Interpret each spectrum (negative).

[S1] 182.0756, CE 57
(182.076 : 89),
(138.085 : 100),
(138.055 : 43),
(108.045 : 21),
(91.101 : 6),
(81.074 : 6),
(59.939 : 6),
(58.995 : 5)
Not annotated. RT = 0.8 min

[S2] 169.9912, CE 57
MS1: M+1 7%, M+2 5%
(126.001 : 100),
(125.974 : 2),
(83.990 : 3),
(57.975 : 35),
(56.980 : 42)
Likely formula C6H5NO3S ([M-H]-, ion C6H4NO3S-). RT = 0.8 min.
Peaks: 126.001 C5H4NOS- loss of CO2; 57.975 CNS- loss of C5H4O3; 56.980 C2HS- loss of C4H3NO3
Structure candidates for C6H5NO3S [M-H]-, most likely first: 2-acetyl-1,3-thiazole-4-carboxylic acid, CC(=O)c1nc(C(=O)O)cs1 23%; 5-acetyl-1,3-thiazole-2-carboxylic acid, CC(=O)c1cnc(C(=O)O)s1 4%; 2-acetyl-1,3-thiazole-5-carboxylic acid, CC(=O)c1ncc(C(=O)O)s1 3%; something else 70%

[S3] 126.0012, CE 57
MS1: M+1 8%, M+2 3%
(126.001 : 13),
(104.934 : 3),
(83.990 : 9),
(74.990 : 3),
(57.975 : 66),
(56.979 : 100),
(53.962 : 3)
Ion formula C5H4NOS-; adduct and structure open. RT = 0.8 min.
Peaks: 126.001 precursor; 83.990 C3H2NS- loss of C2H2O; 57.975 CNS- loss of C4H4O; 56.979 C2HS- loss of C3H3NO

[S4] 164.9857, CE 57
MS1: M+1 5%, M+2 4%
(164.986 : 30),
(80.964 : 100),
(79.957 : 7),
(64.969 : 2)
Likely formula C4H6O5S ([M-H]-, ion C4H5O5S-). RT = 0.8 min.
Peaks: 164.986 precursor; 80.964 HO3S- loss of C4H4O2
Structure candidates for C4H6O5S [M-H]-, most likely first: 5-oxooxolane-3-sulfonic acid, O=C1CC(S(=O)(=O)O)CO1 20%; 5-oxooxolane-2-sulfonic acid, O=C1CCC(S(=O)(=O)O)O1 10%; 2-oxooxolane-3-sulfonic acid, O=C1OCCC1S(=O)(=O)O 4%; something else 66%

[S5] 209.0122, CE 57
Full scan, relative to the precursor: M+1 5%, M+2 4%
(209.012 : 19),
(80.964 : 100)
Likely formula C6H10O6S ([M-H]-, ion C6H9O6S-). RT = 0.8 min.
Peaks: 209.012 precursor; 80.964 HO3S- loss of C6H8O3

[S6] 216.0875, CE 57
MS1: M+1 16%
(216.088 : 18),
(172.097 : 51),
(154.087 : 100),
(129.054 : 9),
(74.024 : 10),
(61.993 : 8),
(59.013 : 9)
Ion formula C9H14NO5-; adduct and structure open. RT = 0.8 min.
Peaks: 216.088 precursor; 172.097 C8H14NO3- loss of CO2; 154.087 C8H12NO2- loss of CH2O3; 129.054 C6H9O3- loss of C3H5NO2; 74.024 C2H4NO2- loss of C7H10O3; 59.013 C2H3O2- loss of C7H11NO3

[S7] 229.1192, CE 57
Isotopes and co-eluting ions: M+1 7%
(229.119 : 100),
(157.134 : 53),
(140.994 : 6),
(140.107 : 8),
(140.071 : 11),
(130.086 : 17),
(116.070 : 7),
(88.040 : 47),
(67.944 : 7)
Likely formula C10H18N2O4 ([M-H]-, ion C10H17N2O4-). RT = 0.8 min.
Peaks: 229.119 precursor; 157.134 C8H17N2O- loss of C2O3; 140.107 C8H14NO- loss of C2H3NO3; 140.071 C7H10NO2- loss of C3H7NO2; 130.086 C6H12NO2- loss of C4H5NO2; 116.070 C5H10NO2- loss of C5H7NO2; 88.040 C3H6NO2- loss of C7H11NO2
Structure candidates for C10H18N2O4 [M-H]-, most likely first: 2-[(2-formamido-4-methylpentanoyl)amino]propanoic acid, CC(C)CC(NC=O)C(=O)NC(C)C(=O)O 30%; CCC(C)C(NC=O)C(=O)NC(C)C(=O)O (in silico) 8%; something else 62%

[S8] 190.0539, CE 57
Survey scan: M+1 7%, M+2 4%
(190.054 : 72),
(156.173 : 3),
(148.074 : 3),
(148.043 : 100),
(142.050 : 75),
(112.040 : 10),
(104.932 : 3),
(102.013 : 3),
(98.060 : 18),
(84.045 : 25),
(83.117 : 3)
[M-H]-, C7H13NO3S, C(CSC)C(N=C(C)O)C(=O)O, N-acetyl-dl-methionine [level 2]. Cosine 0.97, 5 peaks. RT = 0.8 min.
Peaks: 190.054 precursor; 148.043 C5H10NO2S- loss of C2H2O; 142.050 C6H8NO3- loss of CH4S; 112.040 C5H6NO2- loss of C2H6OS; 98.060 C5H8NO- loss of C2H4O2S; 84.045 C4H6NO- loss of C3H6O2S

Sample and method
Instrument: Thermo Q Exactive HF hybrid Orbitrap
Run details: material: bacterial growth medium; run type: medium control; medium: Brain Heart Infusion; dose: 20 µM; chromatography: HILIC; ACQUITY UPLC BEH Amide (150 x 2.1mm,1.7um); sample source: bacterial growth media
Dataset: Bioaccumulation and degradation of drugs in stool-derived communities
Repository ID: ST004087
